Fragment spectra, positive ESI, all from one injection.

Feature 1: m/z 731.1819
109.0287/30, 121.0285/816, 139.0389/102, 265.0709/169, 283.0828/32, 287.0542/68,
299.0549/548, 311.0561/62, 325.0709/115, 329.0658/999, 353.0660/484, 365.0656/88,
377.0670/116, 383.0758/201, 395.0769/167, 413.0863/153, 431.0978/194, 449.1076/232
C34H35O18+; most likely C34H34O18 as [M+H]+. No structure assigned. Likely class: Flavonoids. Retention 139 s.
Peak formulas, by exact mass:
  m/z 121.0285 C7H5O2+
  m/z 139.0389 C7H7O3+
  m/z 265.0709 C13H13O6+
  m/z 287.0542 C15H11O6+
  m/z 299.0549 C16H11O6+
  m/z 311.0561 C17H11O6+
  m/z 325.0709 C18H13O6+
  m/z 329.0658 C17H13O7+
  m/z 353.0660 C19H13O7+
  m/z 365.0656 C20H13O7+
  m/z 377.0670 C21H13O7+
  m/z 383.0758 C20H15O8+
  m/z 395.0769 C21H15O8+
  m/z 413.0863 C21H17O9+
  m/z 431.0978 C21H19O10+
  m/z 449.1076 C21H21O11+

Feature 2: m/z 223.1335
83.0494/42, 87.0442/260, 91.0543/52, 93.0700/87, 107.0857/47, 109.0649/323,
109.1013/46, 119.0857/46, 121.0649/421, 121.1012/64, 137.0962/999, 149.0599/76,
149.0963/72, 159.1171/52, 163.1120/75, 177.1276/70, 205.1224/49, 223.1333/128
The ion is C13H19O3+. Retention 137 s.
Peak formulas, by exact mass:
  m/z 83.0494 C5H7O+
  m/z 87.0442 C4H7O2+
  m/z 91.0543 C7H7+
  m/z 93.0700 C7H9+
  m/z 107.0857 C8H11+
  m/z 109.0649 C7H9O+
  m/z 109.1013 C8H13+
  m/z 119.0857 C9H11+
  m/z 121.0649 C8H9O+
  m/z 121.1012 C9H13+
  m/z 137.0962 C9H13O+ (C4H6O2 lost)
  m/z 149.0599 C9H9O2+ (C4H10O lost)
  m/z 149.0963 C10H13O+ (C3H6O2 lost)
  m/z 159.1171 C12H15+ (CH2O2 + H2O lost)
  m/z 163.1120 C11H15O+ (C2H4O2 lost)
  m/z 177.1276 C12H17O+ (CH2O2 lost)
  m/z 205.1224 C13H17O2+ (H2O lost)
  m/z 223.1333 C13H19O3+ precursor

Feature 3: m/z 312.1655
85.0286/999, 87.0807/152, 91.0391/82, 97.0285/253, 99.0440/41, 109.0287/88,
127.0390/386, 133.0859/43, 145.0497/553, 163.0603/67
C12H26NO8+; most likely C12H22O8 as [M+NH4]+. No structure assigned. Retention 94 s.
Peak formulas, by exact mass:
  m/z 85.0286 C4H5O2+
  m/z 87.0807 C5H11O+
  m/z 91.0391 C3H7O3+
  m/z 97.0285 C5H5O2+
  m/z 99.0440 C5H7O2+
  m/z 109.0287 C6H5O2+
  m/z 127.0390 C6H7O3+
  m/z 133.0859 C6H13O3+
  m/z 145.0497 C6H9O4+
  m/z 163.0603 C6H11O5+

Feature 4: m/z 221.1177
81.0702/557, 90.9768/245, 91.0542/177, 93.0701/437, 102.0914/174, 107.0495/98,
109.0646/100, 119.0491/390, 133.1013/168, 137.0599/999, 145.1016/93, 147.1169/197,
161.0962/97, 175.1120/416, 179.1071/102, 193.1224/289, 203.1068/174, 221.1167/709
The ion is C13H17O3+. Retention 103 s.
Peak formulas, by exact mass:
  m/z 81.0702 C6H9+
  m/z 91.0542 C7H7+
  m/z 93.0701 C7H9+
  m/z 107.0495 C7H7O+
  m/z 109.0646 C7H9O+
  m/z 119.0491 C8H7O+
  m/z 133.1013 C10H13+ (C3H4O3 lost)
  m/z 137.0599 C8H9O2+ (C5H8O lost)
  m/z 145.1016 C11H13+ (C2H4O3 lost)
  m/z 147.1169 C11H15+ (C2H2O3 lost)
  m/z 161.0962 C11H13O+ (C2H4O2 lost)
  m/z 175.1120 C12H15O+ (CH2O2 lost)
  m/z 179.1071 C11H15O2+ (C2H2O lost)
  m/z 193.1224 C12H17O2+ (CO lost)
  m/z 203.1068 C13H15O2+ (H2O lost)
  m/z 221.1167 C13H17O3+ precursor

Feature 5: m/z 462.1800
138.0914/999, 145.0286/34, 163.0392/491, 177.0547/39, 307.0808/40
Unknown. Retention 125 s.

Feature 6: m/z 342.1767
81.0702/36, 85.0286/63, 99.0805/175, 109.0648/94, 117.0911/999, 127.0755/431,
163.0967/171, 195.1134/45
C13H28NO9+; most likely C13H24O9 as [M+NH4]+. No structure assigned. Likely class: Fatty Acyls. Retention 95 s.
Peak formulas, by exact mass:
  m/z 85.0286 C4H5O2+
  m/z 99.0805 C6H11O+
  m/z 109.0648 C7H9O+
  m/z 117.0911 C6H13O2+
  m/z 127.0755 C7H11O2+
  m/z 163.0967 C7H15O4+

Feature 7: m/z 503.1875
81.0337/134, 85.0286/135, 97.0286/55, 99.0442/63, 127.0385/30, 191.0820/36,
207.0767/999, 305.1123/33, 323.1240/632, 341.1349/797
C21H31N2O12+; most likely C21H30N2O12 as [M+H]+. No structure assigned. Retention 101 s.
Peak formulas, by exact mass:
  m/z 81.0337 C5H5O+
  m/z 85.0286 C4H5O2+
  m/z 97.0286 C5H5O2+
  m/z 99.0442 C5H7O2+
  m/z 207.0767 C10H11N2O3+
  m/z 323.1240 C15H19N2O6+
  m/z 341.1349 C15H21N2O7+

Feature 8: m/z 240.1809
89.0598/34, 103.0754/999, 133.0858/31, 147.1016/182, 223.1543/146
[M+NH4]+ of C10H22O5: Tetraglyme, COCCOCCOCCOCCOC. Retention 117 s.
Structure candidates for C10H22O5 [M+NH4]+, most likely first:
  Tetraglyme, COCCOCCOCCOCCOC (0.97)
  not listed (0.03)
Peak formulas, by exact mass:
  m/z 103.0754 C5H11O2+ from *CCOCCOC
  m/z 147.1016 C7H15O3+ from *CCOCCOCCOC
  m/z 223.1543 C10H23O5+ (NH3 lost)

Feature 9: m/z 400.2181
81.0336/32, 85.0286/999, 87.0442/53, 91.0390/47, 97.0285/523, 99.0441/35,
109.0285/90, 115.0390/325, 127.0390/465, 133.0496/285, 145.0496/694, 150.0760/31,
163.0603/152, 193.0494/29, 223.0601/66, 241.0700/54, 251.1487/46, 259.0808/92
C16H34NO10+; most likely C16H30O10 as [M+NH4]+. No structure assigned. Likely class: Fatty Acyls. Retention 119 s.
Structure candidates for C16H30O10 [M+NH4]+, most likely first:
  CC(C)CCOC1OC(COC2OCC(O)C(O)C2O)C(O)C(O)C1O (0.10)
  CCCCCOC1OC(COC2OCC(O)C(O)C2O)C(O)C(O)C1O (in silico) (0.08)
  not listed (0.82)
Peak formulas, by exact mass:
  m/z 85.0286 C4H5O2+
  m/z 87.0442 C4H7O2+
  m/z 91.0390 C3H7O3+
  m/z 97.0285 C5H5O2+
  m/z 109.0285 C6H5O2+
  m/z 115.0390 C5H7O3+
  m/z 127.0390 C6H7O3+
  m/z 133.0496 C5H9O4+
  m/z 145.0496 C6H9O4+
  m/z 163.0603 C6H11O5+
  m/z 251.1487 C11H23O6+

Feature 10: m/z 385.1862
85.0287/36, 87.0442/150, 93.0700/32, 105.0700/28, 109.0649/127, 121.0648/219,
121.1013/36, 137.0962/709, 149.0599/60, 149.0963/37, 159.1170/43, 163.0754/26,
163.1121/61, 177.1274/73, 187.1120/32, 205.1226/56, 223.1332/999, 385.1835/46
C19H29O8+; most likely C19H28O8 as [M+H]+. No structure assigned. Retention 138 s.
Structure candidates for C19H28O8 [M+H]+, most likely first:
  CC1=CC(=O)CC(C)(C)C1C=CC(=O)COC1OC(CO)C(O)C(O)C1O (in silico) (0.10)
  Excoecarioside B, CC1C=CC2(O1)C(COC1OC(CO)C(O)C(O)C1O)=CC(=O)CC2(C)C (0.07)
  not listed (0.83)
Peak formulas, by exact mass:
  m/z 87.0442 C4H7O2+
  m/z 109.0649 C7H9O+
  m/z 121.0648 C8H9O+
  m/z 137.0962 C9H13O+
  m/z 149.0599 C9H9O2+
  m/z 159.1170 C12H15+
  m/z 163.1121 C11H15O+
  m/z 177.1274 C12H17O+
  m/z 205.1226 C13H17O2+
  m/z 223.1332 C13H19O3+
  m/z 385.1835 C19H29O8+ precursor

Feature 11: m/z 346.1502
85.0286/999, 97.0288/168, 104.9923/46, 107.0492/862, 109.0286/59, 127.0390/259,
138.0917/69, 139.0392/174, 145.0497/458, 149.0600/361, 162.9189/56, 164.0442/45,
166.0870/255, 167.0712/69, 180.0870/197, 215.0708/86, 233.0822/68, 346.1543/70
The ion is C15H24NO8+. Likely class: Organooxygen compounds. Retention 87 s.
Peak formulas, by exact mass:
  m/z 85.0286 C4H5O2+
  m/z 97.0288 C5H5O2+
  m/z 107.0492 C7H7O+
  m/z 109.0286 C6H5O2+
  m/z 127.0390 C6H7O3+
  m/z 139.0392 C7H7O3+
  m/z 145.0497 C6H9O4+
  m/z 149.0600 C9H9O2+
  m/z 166.0870 C9H12NO2+
  m/z 167.0712 C9H11O3+
  m/z 180.0870 C6H14NO5+
  m/z 215.0708 C13H11O3+

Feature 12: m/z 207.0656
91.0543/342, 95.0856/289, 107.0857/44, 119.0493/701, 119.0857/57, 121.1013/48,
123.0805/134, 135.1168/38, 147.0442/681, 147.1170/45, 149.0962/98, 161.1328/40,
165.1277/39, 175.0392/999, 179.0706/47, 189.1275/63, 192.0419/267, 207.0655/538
The ion is C11H11O4+. Retention 117 s.
Peak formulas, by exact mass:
  m/z 91.0543 C7H7+
  m/z 107.0857 C8H11+ (C3O4 lost)
  m/z 119.0493 C8H7O+ (C3H4O3 lost)
  m/z 119.0857 C9H11+ (C2O4 lost)
  m/z 123.0805 C8H11O+ (C3O3 lost)
  m/z 147.0442 C9H7O2+ (C2H4O2 lost)
  m/z 175.0392 C10H7O3+ (CH4O lost)
  m/z 179.0706 C10H11O3+ (CO lost)
  m/z 192.0419 C10H8O4+•
  m/z 207.0655 C11H11O4+ precursor

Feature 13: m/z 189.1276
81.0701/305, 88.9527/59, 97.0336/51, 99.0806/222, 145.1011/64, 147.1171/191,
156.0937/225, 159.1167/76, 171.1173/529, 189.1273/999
The ion is C13H17O+. Retention 115 s.
Peak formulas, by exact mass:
  m/z 81.0701 C6H9+
  m/z 99.0806 C6H11O+ (C7H6 lost)
  m/z 145.1011 C11H13+ (C2H4O lost)
  m/z 147.1171 C11H15+ (C2H2O lost)
  m/z 156.0937 C12H12+•
  m/z 159.1167 C12H15+ (CH2O lost)
  m/z 171.1173 C13H15+ (H2O lost)
  m/z 189.1273 C13H17O+ precursor

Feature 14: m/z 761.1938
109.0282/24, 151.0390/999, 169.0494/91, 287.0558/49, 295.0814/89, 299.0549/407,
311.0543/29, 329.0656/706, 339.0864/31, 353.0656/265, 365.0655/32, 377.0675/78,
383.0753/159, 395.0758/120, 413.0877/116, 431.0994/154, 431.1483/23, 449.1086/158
C35H37O19+; most likely C35H36O19 as [M+H]+. No structure assigned. Likely class: Flavonoids. Retention 137 s.
Structure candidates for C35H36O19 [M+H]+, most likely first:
  COc1cc(C(=O)OCC2OC(OC3C(c4c(O)cc5oc(-c6ccc(O)c(O)c6)cc(=O)c5c4O)OC(CO)C(O)C3O)C(O)C(O)C2O)ccc1O (in silico) (0.16)
  COc1cc(C(=O)OCC2OC(Oc3cc4oc(-c5ccc(O)c(O)c5)cc(=O)c4c(O)c3C3OC(CO)C(O)C(O)C3O)C(O)C(O)C2O)ccc1O (in silico) (0.06)
  not listed (0.78)
Peak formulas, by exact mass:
  m/z 151.0390 C8H7O3+
  m/z 169.0494 C8H9O4+
  m/z 287.0558 C15H11O6+
  m/z 295.0814 C14H15O7+
  m/z 299.0549 C16H11O6+
  m/z 329.0656 C17H13O7+
  m/z 353.0656 C19H13O7+
  m/z 377.0675 C21H13O7+
  m/z 383.0753 C20H15O8+
  m/z 395.0758 C21H15O8+
  m/z 413.0877 C21H17O9+
  m/z 431.0994 C21H19O10+
  m/z 449.1086 C21H21O11+

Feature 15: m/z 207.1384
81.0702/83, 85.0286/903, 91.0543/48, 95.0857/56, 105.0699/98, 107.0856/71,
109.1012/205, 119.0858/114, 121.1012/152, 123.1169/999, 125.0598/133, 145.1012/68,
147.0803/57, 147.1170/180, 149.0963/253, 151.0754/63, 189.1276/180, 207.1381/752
The ion is C13H19O2+. Possibly formed in the source. Retention 112 s.
Peak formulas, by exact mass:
  m/z 81.0702 C6H9+
  m/z 85.0286 C4H5O2+
  m/z 91.0543 C7H7+
  m/z 95.0857 C7H11+
  m/z 105.0699 C8H9+
  m/z 107.0856 C8H11+
  m/z 109.1012 C8H13+ (C5H6O2 lost)
  m/z 119.0858 C9H11+ (C4H8O2 lost)
  m/z 121.1012 C9H13+ (C4H6O2 lost)
  m/z 123.1169 C9H15+ (C4H4O2 lost)
  m/z 125.0598 C7H9O2+ (C6H10 lost)
  m/z 145.1012 C11H13+ (C2H6O2 lost)
  m/z 147.0803 C10H11O+ (C3H8O lost)
  m/z 147.1170 C11H15+ (C2H4O2 lost)
  m/z 149.0963 C10H13O+ (C3H6O lost)
  m/z 151.0754 C9H11O2+ (C4H8 lost)
  m/z 189.1276 C13H17O+ (H2O lost)
  m/z 207.1381 C13H19O2+ precursor

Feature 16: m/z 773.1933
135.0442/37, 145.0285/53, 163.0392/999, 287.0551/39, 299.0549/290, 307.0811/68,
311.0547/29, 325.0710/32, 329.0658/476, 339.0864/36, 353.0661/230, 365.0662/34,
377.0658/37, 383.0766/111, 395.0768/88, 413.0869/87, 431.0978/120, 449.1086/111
C36H37O19+; most likely C36H36O19 as [M+H]+. No structure assigned. Likely class: Flavonoids. Retention 139 s.
Structure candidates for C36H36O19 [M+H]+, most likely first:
  O=C(C=Cc1ccc(O)c(O)c1)OCC1OC(OC2C(c3c(O)cc4oc(-c5ccc(O)c(O)c5)cc(=O)c4c3O)OC(CO)C(O)C2O)C(O)C(O)C1O (in silico) (0.14)
  O=C(C=Cc1ccc(O)c(O)c1)OCC1OC(Oc2cc3oc(-c4ccc(O)c(O)c4)cc(=O)c3c(O)c2C2OC(CO)C(O)C(O)C2O)C(O)C(O)C1O (in silico) (0.06)
  not listed (0.80)
Peak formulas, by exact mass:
  m/z 145.0285 C9H5O2+
  m/z 163.0392 C9H7O3+
  m/z 299.0549 C16H11O6+
  m/z 307.0811 C15H15O7+
  m/z 329.0658 C17H13O7+
  m/z 353.0661 C19H13O7+
  m/z 383.0766 C20H15O8+
  m/z 395.0768 C21H15O8+
  m/z 413.0869 C21H17O9+
  m/z 431.0978 C21H19O10+
  m/z 449.1086 C21H21O11+

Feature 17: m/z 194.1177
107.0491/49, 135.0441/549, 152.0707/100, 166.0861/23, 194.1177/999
C11H16NO2+; most likely C11H15NO2 as [M+H]+. No structure assigned. Retention 85 s.
Structure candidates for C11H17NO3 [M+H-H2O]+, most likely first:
  isoproterenol, CC(C)NCC(O)c1ccc(O)c(O)c1 (0.14)
  not listed (0.86)
Peak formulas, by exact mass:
  m/z 107.0491 C7H7O+ (C4H9NO lost)
  m/z 135.0441 C8H7O2+ (C3H9N lost)
  m/z 152.0707 C8H10NO2+ (C3H6 lost)
  m/z 166.0861 C9H12NO2+ (C2H4 lost)
  m/z 194.1177 C11H16NO2+ precursor

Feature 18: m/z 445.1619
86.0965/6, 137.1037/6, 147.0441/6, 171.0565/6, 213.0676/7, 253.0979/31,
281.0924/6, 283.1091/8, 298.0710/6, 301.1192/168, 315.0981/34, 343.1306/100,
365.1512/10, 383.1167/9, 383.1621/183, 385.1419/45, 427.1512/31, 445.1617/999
C17H30N2NaO8S+; most likely C17H30N2O8S as [M+Na]+. No structure assigned. This ion alone may not settle the call. Retention 118 s.
Peak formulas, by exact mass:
  m/z 253.0979 C10H18N2NaO2S+
  m/z 283.1091 C11H20N2NaO3S+
  m/z 315.0981 C11H20N2NaO5S+
  m/z 343.1306 C13H24N2NaO5S+
  m/z 365.1512 C16H26N2NaO4S+ (CH4O4 lost)
  m/z 383.1621 C16H28N2NaO5S+ (CH2O3 lost)
  m/z 427.1512 C17H28N2NaO7S+ (H2O lost)
  m/z 445.1617 C17H30N2NaO8S+ precursor

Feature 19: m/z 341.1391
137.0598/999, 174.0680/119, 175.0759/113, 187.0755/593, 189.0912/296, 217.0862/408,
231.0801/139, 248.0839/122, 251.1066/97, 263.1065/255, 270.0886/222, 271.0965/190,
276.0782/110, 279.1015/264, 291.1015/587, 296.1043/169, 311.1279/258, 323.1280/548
The ion is C20H21O5+. Retention 114 s.
Peak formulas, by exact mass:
  m/z 137.0598 C8H9O2+
  m/z 174.0680 C11H10O2+•
  m/z 175.0759 C11H11O2+
  m/z 187.0755 C12H11O2+
  m/z 189.0912 C12H13O2+
  m/z 217.0862 C13H13O3+
  m/z 231.0801 C17H11O+
  m/z 248.0839 C17H12O2+•
  m/z 251.1066 C17H15O2+ (C3H6O3 lost)
  m/z 263.1065 C18H15O2+ (C2H6O3 lost)
  m/z 270.0886 C16H14O4+•
  m/z 271.0965 C16H15O4+ (C4H6O lost)
  m/z 276.0782 C18H12O3+•
  m/z 279.1015 C18H15O3+ (C2H6O2 lost)
  m/z 291.1015 C19H15O3+ (CH6O2 lost)
  m/z 296.1043 C18H16O4+•
  m/z 311.1279 C19H19O4+ (CH2O lost)
  m/z 323.1280 C20H19O4+ (H2O lost)

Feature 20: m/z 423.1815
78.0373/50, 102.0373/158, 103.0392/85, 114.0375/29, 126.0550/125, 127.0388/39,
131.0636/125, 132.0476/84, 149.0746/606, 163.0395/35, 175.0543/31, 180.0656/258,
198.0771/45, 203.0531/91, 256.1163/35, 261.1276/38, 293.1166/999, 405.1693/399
C17H31N2O8S+; most likely C17H30N2O8S as [M+H]+. No structure assigned. Retention 119 s.
Structure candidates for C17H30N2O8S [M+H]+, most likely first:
  CC(C)(CO)C(O)C(=O)NCCC(=O)NCCSC(=O)CC(O)CCC(=O)O (0.11)
  CC(O)(CC(=O)O)CC(=O)SCCNC(=O)CCNC(=O)C(O)C(C)(C)CO (in silico) (0.05)
  not listed (0.84)
Peak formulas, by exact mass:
  m/z 78.0373 C2H8NS+
  m/z 102.0373 C4H8NS+
  m/z 103.0392 C4H7O3+
  m/z 126.0550 C6H8NO2+
  m/z 131.0636 C5H11N2S+
  m/z 132.0476 C5H10NOS+
  m/z 149.0746 C5H13N2OS+
  m/z 180.0656 C9H10NO3+
  m/z 198.0771 C9H12NO4+
  m/z 203.0531 C12H11OS+
  m/z 293.1166 C11H21N2O5S+
  m/z 405.1693 C17H29N2O7S+ (H2O lost)

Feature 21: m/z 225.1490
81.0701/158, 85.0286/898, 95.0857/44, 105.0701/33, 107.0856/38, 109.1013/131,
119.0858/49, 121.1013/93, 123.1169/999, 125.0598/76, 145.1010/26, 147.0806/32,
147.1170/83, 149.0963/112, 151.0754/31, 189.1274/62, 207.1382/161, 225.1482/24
The ion is C13H21O3+. Retention 112 s.
Peak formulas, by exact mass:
  m/z 81.0701 C6H9+
  m/z 85.0286 C4H5O2+
  m/z 95.0857 C7H11+
  m/z 109.1013 C8H13+
  m/z 119.0858 C9H11+
  m/z 121.1013 C9H13+
  m/z 123.1169 C9H15+
  m/z 125.0598 C7H9O2+
  m/z 147.1170 C11H15+ (C2H6O3 lost)
  m/z 149.0963 C10H13O+ (C3H8O2 lost)
  m/z 189.1274 C13H17O+ (2 H2O lost)
  m/z 207.1382 C13H19O2+ (H2O lost)
  m/z 225.1482 C13H21O3+ precursor

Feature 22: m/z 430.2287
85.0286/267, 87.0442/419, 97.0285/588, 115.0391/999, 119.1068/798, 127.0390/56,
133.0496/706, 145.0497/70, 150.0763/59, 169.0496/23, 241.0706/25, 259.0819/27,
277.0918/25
C17H36NO11+; most likely C17H32O11 as [M+NH4]+. No structure assigned. Likely class: Fatty Acyls. Retention 121 s.
Peak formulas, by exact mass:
  m/z 85.0286 C4H5O2+
  m/z 87.0442 C4H7O2+
  m/z 97.0285 C5H5O2+
  m/z 115.0391 C5H7O3+
  m/z 119.1068 C6H15O2+
  m/z 127.0390 C6H7O3+
  m/z 133.0496 C5H9O4+
  m/z 145.0497 C6H9O4+
  m/z 150.0763 C5H12NO4+

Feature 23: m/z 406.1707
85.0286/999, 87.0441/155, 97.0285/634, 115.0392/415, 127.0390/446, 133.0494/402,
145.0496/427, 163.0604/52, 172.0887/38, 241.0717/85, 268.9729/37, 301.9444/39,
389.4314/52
C17H28NO10+; most likely C17H24O10 as [M+NH4]+. No structure assigned. Retention 93 s.
Structure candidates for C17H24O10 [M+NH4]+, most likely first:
  OC1COC(OCC2OC(Oc3ccccc3)C(O)C(O)C2O)C(O)C1O (0.43)
  OCC1OC(OCC2OC(Oc3ccccc3)C(O)C(O)C2O)C(O)C1O (0.22)
  OCC1(O)COC(OCC2OC(Oc3ccccc3)C(O)C(O)C2O)C1O (0.04)
  not listed (0.31)
Peak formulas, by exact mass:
  m/z 85.0286 C4H5O2+
  m/z 87.0441 C4H7O2+
  m/z 97.0285 C5H5O2+
  m/z 115.0392 C5H7O3+
  m/z 127.0390 C6H7O3+
  m/z 133.0494 C5H9O4+
  m/z 145.0496 C6H9O4+
  m/z 163.0604 C6H11O5+
  m/z 241.0717 C11H13O6+

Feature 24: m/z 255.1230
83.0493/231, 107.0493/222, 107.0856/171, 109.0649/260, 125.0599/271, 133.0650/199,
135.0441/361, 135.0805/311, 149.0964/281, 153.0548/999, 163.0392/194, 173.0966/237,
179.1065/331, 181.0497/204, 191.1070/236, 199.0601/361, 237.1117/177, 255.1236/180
C13H19O5+; most likely C13H18O5 as [M+H]+. No structure assigned. Retention 98 s.
Peak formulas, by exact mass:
  m/z 83.0493 C5H7O+
  m/z 107.0493 C7H7O+
  m/z 107.0856 C8H11+
  m/z 109.0649 C7H9O+
  m/z 125.0599 C7H9O2+
  m/z 133.0650 C9H9O+
  m/z 135.0441 C8H7O2+
  m/z 135.0805 C9H11O+
  m/z 149.0964 C10H13O+
  m/z 153.0548 C8H9O3+
  m/z 173.0966 C12H13O+ (CH6O4 lost)
  m/z 179.1065 C11H15O2+ (C2H4O3 lost)
  m/z 181.0497 C9H9O4+ (C4H10O lost)
  m/z 191.1070 C12H15O2+ (CH2O2 + H2O lost)
  m/z 199.0601 C9H11O5+ (C4H8 lost)
  m/z 237.1117 C13H17O4+ (H2O lost)
  m/z 255.1236 C13H19O5+ precursor

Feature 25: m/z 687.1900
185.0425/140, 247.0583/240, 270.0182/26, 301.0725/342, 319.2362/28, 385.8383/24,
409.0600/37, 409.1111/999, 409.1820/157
No confident match or formula. Retention 120 s.

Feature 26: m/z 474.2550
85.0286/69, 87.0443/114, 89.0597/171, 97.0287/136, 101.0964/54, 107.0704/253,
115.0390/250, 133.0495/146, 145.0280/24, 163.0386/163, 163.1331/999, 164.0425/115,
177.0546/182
C19H40NO12+; most likely C19H36O12 as [M+NH4]+. No structure assigned. Likely class: Organooxygen compounds. Retention 133 s.
Peak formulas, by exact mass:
  m/z 85.0286 C4H5O2+
  m/z 87.0443 C4H7O2+
  m/z 89.0597 C4H9O2+
  m/z 97.0287 C5H5O2+
  m/z 101.0964 C6H13O+
  m/z 107.0704 C4H11O3+
  m/z 115.0390 C5H7O3+
  m/z 133.0495 C5H9O4+
  m/z 163.0386 C9H7O3+
  m/z 163.1331 C8H19O3+
  m/z 177.0546 C10H9O3+

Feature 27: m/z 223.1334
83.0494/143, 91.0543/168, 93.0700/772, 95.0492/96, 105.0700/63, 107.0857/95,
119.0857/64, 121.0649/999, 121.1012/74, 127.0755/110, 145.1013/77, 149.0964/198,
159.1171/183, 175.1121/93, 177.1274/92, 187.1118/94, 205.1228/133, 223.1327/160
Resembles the [M+H-H2O]+ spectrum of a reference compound (CC(=O)CCCCC(=O)CCCCC(=O)O, m/z 211.1329); the precursor differs by +C. Ion formula C13H19O3+. The scaffold is a hypothesis. Retention 88 s.
Peak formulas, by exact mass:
  m/z 83.0494 C5H7O+
  m/z 91.0543 C7H7+
  m/z 93.0700 C7H9+
  m/z 95.0492 C6H7O+
  m/z 105.0700 C8H9+
  m/z 107.0857 C8H11+
  m/z 119.0857 C9H11+
  m/z 121.0649 C8H9O+
  m/z 121.1012 C9H13+
  m/z 127.0755 C7H11O2+ (C6H8O lost)
  m/z 145.1013 C11H13+ (C2H6O3 lost)
  m/z 159.1171 C12H15+ (CH2O2 + H2O lost)
  m/z 175.1121 C12H15O+ (CH4O2 lost)
  m/z 177.1274 C12H17O+ (CH2O2 lost)
  m/z 187.1118 C13H15O+ (2 H2O lost)
  m/z 205.1228 C13H17O2+ (H2O lost)
  m/z 223.1327 C13H19O3+ precursor

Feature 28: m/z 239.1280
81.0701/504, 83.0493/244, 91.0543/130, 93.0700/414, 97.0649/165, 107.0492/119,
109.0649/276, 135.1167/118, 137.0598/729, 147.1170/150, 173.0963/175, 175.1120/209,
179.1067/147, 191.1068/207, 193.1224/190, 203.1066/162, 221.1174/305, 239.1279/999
C13H19O4+; most likely C13H18O4 as [M+H]+. No structure assigned. Retention 102 s.
Peak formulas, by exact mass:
  m/z 81.0701 C6H9+
  m/z 83.0493 C5H7O+
  m/z 91.0543 C7H7+
  m/z 93.0700 C7H9+
  m/z 97.0649 C6H9O+
  m/z 107.0492 C7H7O+
  m/z 109.0649 C7H9O+
  m/z 135.1167 C10H15+
  m/z 137.0598 C8H9O2+
  m/z 147.1170 C11H15+ (C2H4O4 lost)
  m/z 173.0963 C12H13O+ (CH6O3 lost)
  m/z 175.1120 C12H15O+ (CH2O2 + H2O lost)
  m/z 179.1067 C11H15O2+ (C2H4O2 lost)
  m/z 191.1068 C12H15O2+ (CH4O2 lost)
  m/z 193.1224 C12H17O2+ (CH2O2 lost)
  m/z 203.1066 C13H15O2+ (2 H2O lost)
  m/z 221.1174 C13H17O3+ (H2O lost)
  m/z 239.1279 C13H19O4+ precursor

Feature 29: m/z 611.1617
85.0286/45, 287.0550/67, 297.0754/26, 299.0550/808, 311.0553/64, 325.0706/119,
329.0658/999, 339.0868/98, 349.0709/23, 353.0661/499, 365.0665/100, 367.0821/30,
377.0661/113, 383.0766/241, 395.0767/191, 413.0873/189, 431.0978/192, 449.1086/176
The ion is C27H31O16+. Retention 132 s.
Peak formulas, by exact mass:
  m/z 85.0286 C4H5O2+
  m/z 287.0550 C15H11O6+
  m/z 299.0550 C16H11O6+
  m/z 311.0553 C17H11O6+
  m/z 325.0706 C18H13O6+
  m/z 329.0658 C17H13O7+
  m/z 339.0868 C19H15O6+
  m/z 353.0661 C19H13O7+
  m/z 383.0766 C20H15O8+
  m/z 413.0873 C21H17O9+
  m/z 431.0978 C21H19O10+
  m/z 449.1086 C21H21O11+

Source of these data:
Source: Cucumis melo
Mass spectrometer: q-exactive
Material: leaf
Time: 45 days plant
Treatment: seed bacterization with Bacillus subtilis 3610
Data set: Bacterized plants 2 - control and 3610
MassIVE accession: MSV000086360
